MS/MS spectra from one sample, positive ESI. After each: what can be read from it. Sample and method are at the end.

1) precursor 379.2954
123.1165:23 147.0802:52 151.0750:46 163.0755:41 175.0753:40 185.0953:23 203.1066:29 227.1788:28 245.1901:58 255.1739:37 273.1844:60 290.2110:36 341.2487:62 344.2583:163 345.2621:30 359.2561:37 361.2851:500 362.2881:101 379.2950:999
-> C22H39N2O3+; most likely C22H38N2O3 as [M+H]+. No structure assigned. Confidence 0.79. Observed at 4.8 min.
Assigned peaks: 379.2950: C22H39N2O3+ (precursor) | 361.2851: C22H37N2O2+ (H2O lost) | 344.2583: C22H34NO2+ (H2O + NH3 lost) | 290.2110: C18H28NO2+ (C4H11NO lost) | 245.1901: C17H25O+ | 203.1066: C13H15O2+ | 185.0953: C13H13O+ | 175.0753: C11H11O2+ | 163.0755: C10H11O2+ | 151.0750: C9H11O2+ | 147.0802: C10H11O+ | 123.1165: C9H15+

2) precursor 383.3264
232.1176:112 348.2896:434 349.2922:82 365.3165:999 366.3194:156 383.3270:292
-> C22H43N2O3+; most likely C22H42N2O3 as [M+H]+. No structure assigned. Confidence 0.95. Observed at 4.9 min.
Assigned peaks: 383.3270: C22H43N2O3+ (precursor) | 365.3165: C22H41N2O2+ (H2O lost) | 348.2896: C22H38NO2+ (H2O + NH3 lost)

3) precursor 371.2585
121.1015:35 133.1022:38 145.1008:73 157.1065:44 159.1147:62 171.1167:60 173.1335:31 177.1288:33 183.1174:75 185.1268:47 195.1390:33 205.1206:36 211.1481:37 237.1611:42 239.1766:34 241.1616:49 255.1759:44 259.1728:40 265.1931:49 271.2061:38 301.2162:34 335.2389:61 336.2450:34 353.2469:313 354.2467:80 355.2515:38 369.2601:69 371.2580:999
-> Composition C24H35O3+; not identified further. May be an in-source fragment. Confidence 0.99. Observed at 5.2 min.
Assigned peaks: 371.2580: C24H35O3+ (precursor) | 353.2469: C24H33O2+ (H2O lost) | 335.2389: C24H31O+ (2 H2O lost) | 301.2162: C20H29O2+ (C4H6O lost) | 271.2061: C19H27O+ | 265.1931: C20H25+ | 255.1759: C18H23O+ | 211.1481: C16H19+ | 195.1390: C12H19O2+ | 183.1174: C14H15+ | 177.1288: C12H17O+ | 173.1335: C13H17+ | 171.1167: C13H15+ | 145.1008: C11H13+ | 133.1022: C10H13+ | 121.1015: C9H13+

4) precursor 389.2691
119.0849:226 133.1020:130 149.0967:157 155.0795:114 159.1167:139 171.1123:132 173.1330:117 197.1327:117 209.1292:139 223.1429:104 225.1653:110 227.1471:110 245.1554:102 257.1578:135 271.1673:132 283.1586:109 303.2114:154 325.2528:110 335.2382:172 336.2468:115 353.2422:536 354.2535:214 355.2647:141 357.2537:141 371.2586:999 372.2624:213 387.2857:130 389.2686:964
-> Composition C24H37O4+; not identified further. Likely class: Steroids and steroid derivatives. Confidence 1.00. Observed at 4.3 min.
Structure candidates, most likely first: 3,12-Diketocholanic acid, CC(CCC(=O)O)C1CCC2C3CCC4CC(=O)CCC4(C)C3CC(=O)C12C as [M+H]+ 30% | 7-Ketodeoxycholic acid, CC(CCC(=O)O)C1CCC2C3C(=O)CC4CC(O)CCC4(C)C3CC(O)C12C as [M+H-H2O]+ 10% | CC(CCC(=O)O)C1CCC2C3C(O)C(O)C4CC(O)CCC4(C)C3CC(O)C12C as [M+H-2H2O]+ 3% | other 57%
Assigned peaks: 389.2686: C24H37O4+ (precursor) | 371.2586: C24H35O3+ (H2O lost) | 335.2382: C24H31O+ (3 H2O lost) | 325.2528: C23H33O+ (CH2O2 + H2O lost) | 303.2114: C23H27+ (CH10O4 lost) | 271.1673: C18H23O2+ | 245.1554: C16H21O2+ | 225.1653: C17H21+ | 197.1327: C15H17+ | 173.1330: C13H17+ | 159.1167: C12H15+ | 149.0967: C10H13O+ | 133.1020: C10H13+ | 119.0849: C9H11+

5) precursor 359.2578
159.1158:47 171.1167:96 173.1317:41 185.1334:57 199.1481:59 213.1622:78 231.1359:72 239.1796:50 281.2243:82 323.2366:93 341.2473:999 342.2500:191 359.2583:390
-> Composition C23H35O3+; not identified further. Likely class: Steroids and steroid derivatives. Confidence 1.00. Observed at 4.8 min.
Assigned peaks: 359.2583: C23H35O3+ (precursor) | 341.2473: C23H33O2+ (H2O lost) | 323.2366: C23H31O+ (2 H2O lost) | 281.2243: C21H29+ (C2H6O3 lost) | 239.1796: C18H23+ | 213.1622: C16H21+ | 199.1481: C15H19+ | 185.1334: C14H17+ | 173.1317: C13H17+ | 171.1167: C13H15+ | 159.1158: C12H15+

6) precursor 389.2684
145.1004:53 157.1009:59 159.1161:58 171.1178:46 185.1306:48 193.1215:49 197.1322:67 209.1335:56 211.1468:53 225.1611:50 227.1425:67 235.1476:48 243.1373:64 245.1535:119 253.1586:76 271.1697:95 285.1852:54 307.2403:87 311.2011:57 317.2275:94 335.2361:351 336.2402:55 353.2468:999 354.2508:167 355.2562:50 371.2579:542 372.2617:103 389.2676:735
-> Composition C24H37O4+; not identified further. Likely class: Steroids and steroid derivatives. Confidence 1.00. Observed at 4.8 min.
Assigned peaks: 389.2676: C24H37O4+ (precursor) | 371.2579: C24H35O3+ (H2O lost) | 353.2468: C24H33O2+ (2 H2O lost) | 335.2361: C24H31O+ (3 H2O lost) | 317.2275: C24H29+ (H8O4 lost) | 311.2011: C21H27O2+ (C3H10O2 lost) | 307.2403: C23H31+ (CH6O4 lost) | 285.1852: C19H25O2+ | 271.1697: C18H23O2+ | 245.1535: C16H21O2+ | 243.1373: C16H19O2+ | 227.1425: C16H19O+ | 211.1468: C16H19+ | 209.1335: C16H17+ | 197.1322: C15H17+ | 193.1215: C12H17O2+ | 171.1178: C13H15+ | 159.1161: C12H15+ | 157.1009: C12H13+ | 145.1004: C11H13+

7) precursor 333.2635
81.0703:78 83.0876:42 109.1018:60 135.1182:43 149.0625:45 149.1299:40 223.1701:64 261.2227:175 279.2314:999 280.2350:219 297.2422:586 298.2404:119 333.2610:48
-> C18H37O5+; most likely C18H36O5 as [M+H]+. No structure assigned. Likely class: Fatty Acyls. Confidence 0.97. Observed at 4.5 min.
Assigned peaks: 333.2610: C18H37O5+ (precursor) | 297.2422: C18H33O3+ (2 H2O lost) | 279.2314: C18H31O2+ (3 H2O lost) | 261.2227: C18H29O+ (H8O4 lost) | 135.1182: C10H15+ | 109.1018: C8H13+ | 81.0703: C6H9+

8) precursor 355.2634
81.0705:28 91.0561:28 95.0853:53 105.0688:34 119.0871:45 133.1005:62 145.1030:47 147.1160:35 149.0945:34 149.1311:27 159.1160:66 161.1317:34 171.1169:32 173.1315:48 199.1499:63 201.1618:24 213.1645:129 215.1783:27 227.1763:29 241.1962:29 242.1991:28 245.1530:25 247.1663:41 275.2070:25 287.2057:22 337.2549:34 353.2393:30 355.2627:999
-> Composition C24H35O2+; not identified further. Confidence 1.00. Observed at 4.4 min.
Structure candidates for C24H38O4 [M+H-2H2O]+, most likely first: Apocholic acid, CC(CCC(=O)O)C1CCC2=C3CCC4CC(O)CCC4(C)C3CC(O)C21C 30% | 7alpha,12alpha-Dihydroxy-5beta-chol-3-en-24-oic Acid, CC(CCC(=O)O)C1CCC2C3C(O)CC4C=CCCC4(C)C3CC(O)C12C 5% | other 65%
Assigned peaks: 355.2627: C24H35O2+ (precursor) | 337.2549: C24H33O+ (H2O lost) | 245.1530: C16H21O2+ | 241.1962: C18H25+ | 215.1783: C16H23+ | 213.1645: C16H21+ | 199.1499: C15H19+ | 173.1315: C13H17+ | 171.1169: C13H15+ | 161.1317: C12H17+ | 159.1160: C12H15+ | 147.1160: C11H15+ | 133.1005: C10H13+ | 105.0688: C8H9+ | 95.0853: C7H11+ | 81.0705: C6H9+

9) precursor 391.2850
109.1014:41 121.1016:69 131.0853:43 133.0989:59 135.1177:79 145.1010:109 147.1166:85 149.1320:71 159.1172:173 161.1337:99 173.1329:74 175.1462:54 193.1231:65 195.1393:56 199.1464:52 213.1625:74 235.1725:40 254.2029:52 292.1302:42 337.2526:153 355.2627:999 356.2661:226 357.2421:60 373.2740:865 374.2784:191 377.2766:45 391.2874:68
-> Composition C24H39O4+; not identified further. Confidence 1.00. Observed at 4.7 min.
Assigned peaks: 391.2874: C24H39O4+ (precursor) | 373.2740: C24H37O3+ (H2O lost) | 357.2421: C23H33O3+ (CH6O lost) | 355.2627: C24H35O2+ (2 H2O lost) | 337.2526: C24H33O+ (3 H2O lost) | 213.1625: C16H21+ | 195.1393: C12H19O2+ | 193.1231: C12H17O2+ | 173.1329: C13H17+ | 161.1337: C12H17+ | 159.1172: C12H15+ | 149.1320: C11H17+ | 147.1166: C11H15+ | 145.1010: C11H13+ | 135.1177: C10H15+ | 131.0853: C10H11+ | 121.1016: C9H13+ | 109.1014: C8H13+

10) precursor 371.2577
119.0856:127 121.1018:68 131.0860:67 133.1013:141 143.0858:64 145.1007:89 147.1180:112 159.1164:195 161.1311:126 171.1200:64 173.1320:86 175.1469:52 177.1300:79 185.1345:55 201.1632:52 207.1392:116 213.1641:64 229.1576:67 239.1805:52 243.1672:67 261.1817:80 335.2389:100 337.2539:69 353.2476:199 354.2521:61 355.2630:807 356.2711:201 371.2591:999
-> Level 3: related to the [M+H-2H2O]+ ion of 1beta,3alpha,7alpha-Trihydroxy-5beta-cholan-24-oic Acid, CC(CCC(=O)O)C1CCC2C3C(O)CC4CC(O)CC(O)C4(C)C3CCC12C, with -H2 (-2.0157 Da). Ion formula C24H35O3+. The scaffold is a hypothesis. Possibly an in-source product of scan 6. Observed at 4.9 min.
Assigned peaks: 371.2591: C24H35O3+ (precursor) | 353.2476: C24H33O2+ (H2O lost) | 335.2389: C24H31O+ (2 H2O lost) | 239.1805: C18H23+ | 213.1641: C16H21+ | 207.1392: C13H19O2+ | 201.1632: C15H21+ | 175.1469: C13H19+ | 173.1320: C13H17+ | 159.1164: C12H15+ | 147.1180: C11H15+ | 145.1007: C11H13+ | 143.0858: C11H11+ | 133.1013: C10H13+ | 131.0860: C10H11+ | 121.1018: C9H13+ | 119.0856: C9H11+

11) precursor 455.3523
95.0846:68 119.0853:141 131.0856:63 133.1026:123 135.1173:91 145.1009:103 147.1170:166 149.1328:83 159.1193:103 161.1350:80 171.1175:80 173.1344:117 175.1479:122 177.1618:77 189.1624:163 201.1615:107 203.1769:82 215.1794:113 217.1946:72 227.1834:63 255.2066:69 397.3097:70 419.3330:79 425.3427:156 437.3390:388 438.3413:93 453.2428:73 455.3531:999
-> Composition C30H47O3+; not identified further. Confidence 0.98. Observed at 5.5 min.
Assigned peaks: 455.3531: C30H47O3+ (precursor) | 437.3390: C30H45O2+ (H2O lost) | 425.3427: C29H45O2+ (CH2O lost) | 419.3330: C30H43O+ (2 H2O lost) | 397.3097: C27H41O2+ (C3H6O lost) | 217.1946: C16H25+ | 215.1794: C16H23+ | 189.1624: C14H21+ | 175.1479: C13H19+ | 171.1175: C13H15+ | 149.1328: C11H17+ | 147.1170: C11H15+ | 145.1009: C11H13+ | 135.1173: C10H15+ | 133.1026: C10H13+ | 131.0856: C10H11+ | 119.0853: C9H11+ | 95.0846: C7H11+

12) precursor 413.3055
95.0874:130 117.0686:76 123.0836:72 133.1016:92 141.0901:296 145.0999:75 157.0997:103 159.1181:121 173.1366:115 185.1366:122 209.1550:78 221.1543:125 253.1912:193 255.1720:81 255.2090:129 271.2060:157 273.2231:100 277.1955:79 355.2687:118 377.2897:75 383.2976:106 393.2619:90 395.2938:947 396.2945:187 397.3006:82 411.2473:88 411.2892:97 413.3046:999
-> Composition C27H41O3+; not identified further. Confidence 0.96. Observed at 4.2 min.
Assigned peaks: 413.3046: C27H41O3+ (precursor) | 395.2938: C27H39O2+ (H2O lost) | 383.2976: C26H39O2+ (CH2O lost) | 273.2231: C19H29O+ | 271.2060: C19H27O+ | 255.2090: C19H27+ | 221.1543: C14H21O2+ | 209.1550: C13H21O2+ | 159.1181: C12H15+ | 141.0901: C8H13O2+ | 133.1016: C10H13+

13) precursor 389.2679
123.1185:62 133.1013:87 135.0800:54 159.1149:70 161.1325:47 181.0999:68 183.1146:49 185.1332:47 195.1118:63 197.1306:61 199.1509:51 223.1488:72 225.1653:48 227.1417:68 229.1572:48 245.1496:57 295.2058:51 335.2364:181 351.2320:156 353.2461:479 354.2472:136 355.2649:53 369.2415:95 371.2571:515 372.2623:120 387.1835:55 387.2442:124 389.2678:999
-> Composition C24H37O4+; not identified further. Likely class: Steroids and steroid derivatives. Confidence 1.00. Observed at 4.5 min.
Structure candidates, most likely first: 3-Dehydrocholic acid, CC(CCC(=O)O)C1CCC2C3C(O)CC4CC(=O)CCC4(C)C3CC(O)C12C as [M+H-H2O]+ 12% | 3,12-Diketocholanic acid, CC(CCC(=O)O)C1CCC2C3CCC4CC(=O)CCC4(C)C3CC(=O)C12C as [M+H]+ 8% | 3beta-Hydroxy-11-oxo-5beta-chol-8-en-24-oic Acid, CC(CCC(=O)O)C1CCC2C3=C(C(=O)CC21C)C1(C)CCC(O)CC1CC3 as [M+H]+ 7% | 3beta-Hydroxy-7-oxochol-5-en-24-oic Acid, CC(CCC(=O)O)C1CCC2C3C(=O)C=C4CC(O)CCC4(C)C3CCC12C as [M+H]+ 6% | 3,6-Diketocholanic acid, CC(CCC(=O)O)C1CCC2C3CC(=O)C4CC(=O)CCC4(C)C3CCC12C as [M+H]+ 6% | other 61%
Assigned peaks: 389.2678: C24H37O4+ (precursor) | 371.2571: C24H35O3+ (H2O lost) | 353.2461: C24H33O2+ (2 H2O lost) | 335.2364: C24H31O+ (3 H2O lost) | 295.2058: C21H27O+ (C3H10O3 lost) | 229.1572: C16H21O+ | 227.1417: C16H19O+ | 225.1653: C17H21+ | 185.1332: C14H17+ | 181.0999: C14H13+ | 161.1325: C12H17+ | 135.0800: C9H11O+ | 133.1013: C10H13+

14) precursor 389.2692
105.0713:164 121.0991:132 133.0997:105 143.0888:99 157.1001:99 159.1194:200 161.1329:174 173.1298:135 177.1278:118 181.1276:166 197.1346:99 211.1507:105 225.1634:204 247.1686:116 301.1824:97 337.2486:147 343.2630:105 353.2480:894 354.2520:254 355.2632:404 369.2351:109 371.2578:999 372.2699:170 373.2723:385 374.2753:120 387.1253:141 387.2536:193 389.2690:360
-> Composition C24H37O4+; not identified further. Likely class: Steroids and steroid derivatives. Confidence 1.00. Observed at 5.1 min.
Structure candidates for C24H36O4 [M+H]+, most likely first: 3,12-Diketocholanic acid, CC(CCC(=O)O)C1CCC2C3CCC4CC(=O)CCC4(C)C3CC(=O)C12C 10% | 3,11-Dioxo-5beta-cholan-24-oic Acid, CC(CCC(=O)O)C1CCC2C3CCC4CC(=O)CCC4(C)C3C(=O)CC12C 4% | other 86%
Assigned peaks: 389.2690: C24H37O4+ (precursor) | 371.2578: C24H35O3+ (H2O lost) | 353.2480: C24H33O2+ (2 H2O lost) | 343.2630: C23H35O2+ (CH2O2 lost) | 301.1824: C19H25O3+ (C5H12O lost) | 247.1686: C16H23O2+ | 225.1634: C17H21+ | 177.1278: C12H17O+ | 161.1329: C12H17+ | 157.1001: C12H13+ | 105.0713: C8H9+

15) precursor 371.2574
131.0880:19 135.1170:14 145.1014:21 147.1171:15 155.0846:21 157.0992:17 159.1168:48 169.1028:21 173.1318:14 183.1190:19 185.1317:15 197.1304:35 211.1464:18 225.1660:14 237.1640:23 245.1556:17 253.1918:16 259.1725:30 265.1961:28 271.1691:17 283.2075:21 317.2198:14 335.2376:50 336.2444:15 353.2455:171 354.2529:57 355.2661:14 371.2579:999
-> Composition C24H35O3+; not identified further. May be an in-source fragment. Confidence 1.00. Observed at 5.2 min.
Assigned peaks: 371.2579: C24H35O3+ (precursor) | 353.2455: C24H33O2+ (H2O lost) | 335.2376: C24H31O+ (2 H2O lost) | 283.2075: C20H27O+ (C4H8O2 lost) | 271.1691: C18H23O2+ | 265.1961: C20H25+ | 245.1556: C16H21O2+ | 237.1640: C18H21+ | 185.1317: C14H17+ | 173.1318: C13H17+ | 159.1168: C12H15+ | 155.0846: C12H11+ | 147.1171: C11H15+ | 145.1014: C11H13+ | 135.1170: C10H15+

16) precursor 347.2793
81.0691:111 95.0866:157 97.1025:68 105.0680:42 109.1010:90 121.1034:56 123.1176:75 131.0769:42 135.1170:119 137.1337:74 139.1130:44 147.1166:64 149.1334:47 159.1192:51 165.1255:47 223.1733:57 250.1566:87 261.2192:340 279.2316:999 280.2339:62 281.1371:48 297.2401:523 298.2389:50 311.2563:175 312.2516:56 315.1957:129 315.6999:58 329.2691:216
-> C19H39O5+; most likely C19H38O5 as [M+H]+. No structure assigned. Likely class: Fatty Acyls. Confidence 0.93. Observed at 5.4 min.
Structure candidates for C19H38O5 [M+H]+, most likely first: 9,18-dihydroxy-10-methoxyoctadecanoic acid, COC(CCCCCCCCO)C(O)CCCCCCCC(=O)O 5% | 10,18-dihydroxy-9-methoxyoctadecanoic acid, COC(CCCCCCCC(=O)O)C(O)CCCCCCCCO 5% | methyl 9,10,18-trihydroxyoctadecanoate, COC(=O)CCCCCCCC(O)C(O)CCCCCCCCO 3% | other 87%
Assigned peaks: 329.2691: C19H37O4+ (H2O lost) | 311.2563: C19H35O3+ (2 H2O lost) | 297.2401: C18H33O3+ (CH6O2 lost) | 279.2316: C18H31O2+ (CH8O3 lost) | 149.1334: C11H17+ | 147.1166: C11H15+ | 139.1130: C9H15O+ | 137.1337: C10H17+ | 135.1170: C10H15+ | 123.1176: C9H15+ | 109.1010: C8H13+ | 97.1025: C7H13+ | 95.0866: C7H11+ | 81.0691: C6H9+

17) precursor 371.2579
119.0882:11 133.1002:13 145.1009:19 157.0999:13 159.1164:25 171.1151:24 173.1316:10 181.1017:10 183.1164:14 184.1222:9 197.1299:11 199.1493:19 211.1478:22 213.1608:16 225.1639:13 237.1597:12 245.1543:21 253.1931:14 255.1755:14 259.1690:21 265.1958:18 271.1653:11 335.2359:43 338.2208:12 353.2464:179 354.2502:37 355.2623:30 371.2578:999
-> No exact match. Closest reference: cholic acid, CC(CCC(=O)O)C1CCC2C3C(O)CC4CC(O)CCC4(C)C3CC(O)C12C ([M+H-2H2O]+ 373.2737), shifted by -2.0157 (-H2). Ion formula C24H35O3+. The scaffold is a hypothesis. Observed at 5.2 min.
Assigned peaks: 371.2578: C24H35O3+ (precursor) | 353.2464: C24H33O2+ (H2O lost) | 335.2359: C24H31O+ (2 H2O lost) | 259.1690: C17H23O2+ | 253.1931: C19H25+ | 245.1543: C16H21O2+ | 225.1639: C17H21+ | 211.1478: C16H19+ | 199.1493: C15H19+ | 183.1164: C14H15+ | 181.1017: C14H13+ | 173.1316: C13H17+ | 159.1164: C12H15+ | 145.1009: C11H13+ | 133.1002: C10H13+

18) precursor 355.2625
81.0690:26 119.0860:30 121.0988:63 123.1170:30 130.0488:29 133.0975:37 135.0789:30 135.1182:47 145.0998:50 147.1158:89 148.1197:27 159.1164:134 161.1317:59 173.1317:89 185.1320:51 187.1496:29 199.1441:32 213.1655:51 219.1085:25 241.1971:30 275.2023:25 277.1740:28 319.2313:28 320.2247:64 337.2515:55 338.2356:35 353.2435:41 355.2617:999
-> Composition C24H35O2+; not identified further. May be an in-source fragment. Confidence 0.94. Observed at 4.7 min.
Assigned peaks: 355.2617: C24H35O2+ (precursor) | 337.2515: C24H33O+ (H2O lost) | 275.2023: C18H27O2+ (C6H8 lost) | 241.1971: C18H25+ | 213.1655: C16H21+ | 187.1496: C14H19+ | 185.1320: C14H17+ | 173.1317: C13H17+ | 161.1317: C12H17+ | 159.1164: C12H15+ | 147.1158: C11H15+ | 135.1182: C10H15+ | 123.1170: C9H15+ | 119.0860: C9H11+ | 81.0690: C6H9+

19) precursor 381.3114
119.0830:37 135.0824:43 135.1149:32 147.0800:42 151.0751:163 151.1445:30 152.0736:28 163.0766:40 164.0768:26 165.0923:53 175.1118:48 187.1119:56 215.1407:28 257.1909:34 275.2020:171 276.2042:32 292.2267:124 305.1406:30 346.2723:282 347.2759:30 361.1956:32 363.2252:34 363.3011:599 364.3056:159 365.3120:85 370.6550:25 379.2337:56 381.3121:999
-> Ion formula probably C22H41N2O3+. Confidence 0.82. Observed at 5.2 min.
Assigned peaks: 381.3121: C22H41N2O3+ (precursor) | 363.3011: C22H39N2O2+ (H2O lost) | 346.2723: C22H36NO2+ (H2O + NH3 lost) | 292.2267: C18H30NO2+ (C4H11NO lost) | 215.1407: C10H19N2O3+ | 187.1119: C13H15O+ | 175.1118: C12H15O+ | 165.0923: C10H13O2+ | 163.0766: C10H11O2+ | 151.0751: C9H11O2+ | 147.0800: C10H11O+

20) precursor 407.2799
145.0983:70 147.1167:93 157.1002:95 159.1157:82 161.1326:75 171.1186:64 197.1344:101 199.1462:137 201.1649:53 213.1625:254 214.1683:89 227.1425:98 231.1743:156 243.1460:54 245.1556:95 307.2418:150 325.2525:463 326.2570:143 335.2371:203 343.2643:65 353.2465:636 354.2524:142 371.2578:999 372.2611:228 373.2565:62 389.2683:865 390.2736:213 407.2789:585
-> C24H38O5, [M+H]+: 3-alpha-7-beta-12-keto or an isomer (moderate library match). OC(=O)CCC(C)C1CCC2C3C(O)CC4CC(O)CCC4(C)C3CC(=O)C12C. Class: Lipids and lipid-like molecules > Steroids and steroid derivatives. Observed at 4.4 min.
Assigned peaks: 407.2789: C24H39O5+ (precursor) | 389.2683: C24H37O4+ (H2O lost) | 371.2578: C24H35O3+ (2 H2O lost) | 353.2465: C24H33O2+ (3 H2O lost) | 343.2643: C23H35O2+ (CH2O2 + H2O lost) | 335.2371: C24H31O+ (H8O4 lost) | 325.2525: C23H33O+ (CH6O4 lost) | 307.2418: C23H31+ | 245.1556: C16H21O2+ | 231.1743: C16H23O+ | 213.1625: C16H21+ | 201.1649: C15H21+ | 161.1326: C12H17+ | 159.1157: C12H15+ | 157.1002: C12H13+ | 147.1167: C11H15+

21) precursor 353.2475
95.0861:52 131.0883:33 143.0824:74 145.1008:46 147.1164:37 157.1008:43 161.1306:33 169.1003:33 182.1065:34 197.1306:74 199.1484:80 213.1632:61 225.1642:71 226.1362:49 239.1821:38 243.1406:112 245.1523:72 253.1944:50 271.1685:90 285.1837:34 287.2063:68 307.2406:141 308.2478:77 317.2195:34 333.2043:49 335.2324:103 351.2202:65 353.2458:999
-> Composition C24H33O2+; not identified further. May be an in-source fragment. Confidence 0.97. Observed at 4.9 min.
Assigned peaks: 353.2458: C24H33O2+ (precursor) | 307.2406: C23H31+ (CH2O2 lost) | 285.1837: C19H25O2+ (C5H8 lost) | 271.1685: C18H23O2+ (C6H10 lost) | 253.1944: C19H25+ | 245.1523: C16H21O2+ | 225.1642: C17H21+ | 213.1632: C16H21+ | 199.1484: C15H19+ | 169.1003: C13H13+ | 157.1008: C12H13+ | 147.1164: C11H15+ | 145.1008: C11H13+ | 95.0861: C7H11+

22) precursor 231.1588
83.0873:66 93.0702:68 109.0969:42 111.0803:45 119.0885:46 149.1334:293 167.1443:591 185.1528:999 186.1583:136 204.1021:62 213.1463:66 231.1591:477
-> C12H23O4+; most likely C12H22O4 as [M+H]+. No structure assigned. Confidence 0.97. Observed at 4.5 min.
Assigned peaks: 231.1591: C12H23O4+ (precursor) | 185.1528: C11H21O2+ (CH2O2 lost) | 167.1443: C11H19O+ (CH2O2 + H2O lost) | 149.1334: C11H17+ (CH6O4 lost) | 111.0803: C7H11O+ | 93.0702: C7H9+

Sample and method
Organism: Mus musculus
Acquired on: maXis
Treatment: Streptococcus with PIC
Material: cecum
Study: CalTech murine model autism study
